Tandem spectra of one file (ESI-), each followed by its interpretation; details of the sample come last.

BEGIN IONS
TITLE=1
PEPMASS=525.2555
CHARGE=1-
59.0138 999 C2H3O2-
61.9884 120
71.0138 666 C3H3O2-
88.9881 565 C2HO4-
89.0245 865 C3H5O3-
101.0245 389 C4H5O3-
113.0246 146 C5H5O3-
123.0089 277
125.0246 501 C6H5O3-
126.0279 143
131.0351 593 C5H7O4-
149.0457 700 C5H9O5-
151.0037 193
169.0143 484 C7H5O5-
170.0178 199
171.0188 168
191.0562 375 C7H11O6-
209.0819 165 C11H13O4-
END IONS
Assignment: Composition C23H41O13-; not identified further. Energy setting: 27.5.

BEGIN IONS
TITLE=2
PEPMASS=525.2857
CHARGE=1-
215.0348 44 C12H7O4-
243.0296 97 C13H7O5-
244.0377 39 C13H8O5-•
256.0376 11 C14H8O5-•
257.0450 24 C14H9O5-
301.0349 19 C15H9O7-
302.0431 22 C15H10O7-•
327.1231 11
342.1477 18 C20H22O5-•
355.1545 11 C21H23O5- (loss of C10H18O2)
370.1781 16 C22H26O5-•
409.2008 16
423.2161 26
424.2253 19 C26H32O5-•
437.2309 31
465.2631 11
466.2714 64
525.2855 999 C31H41O7- (precursor)
END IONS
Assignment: Composition C31H41O7-; not identified further. Energy setting: 27.5.

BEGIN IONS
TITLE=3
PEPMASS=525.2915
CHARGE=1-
57.0345 47 C3H5O-
59.0138 852 C2H3O2-
61.9883 86
71.0139 459 C3H3O2-
73.0295 243 C3H5O2-
83.0140 185 C4H3O2-
85.0296 296 C4H5O2-
89.0246 98 C3H5O3-
99.0088 56 C4H3O3-
101.0245 624 C4H5O3-
113.0245 216 C5H5O3-
125.0246 78 C6H5O3-
161.0456 168 C6H9O5-
289.1809 76
319.2123 987 C16H31O6-
320.2154 50
465.2704 999 C22H41O10- (loss of C2H4O2)
466.2736 80
END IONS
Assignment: Composition C24H45O12-; not identified further. Energy setting: 27.5.

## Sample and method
Organism listed for the study: Toxicodendron succedaneum
MS platform: Q Exactive
Data set: Reference metabolome of Toxicodendron succedaneum, several tissues, redundant spectra removed
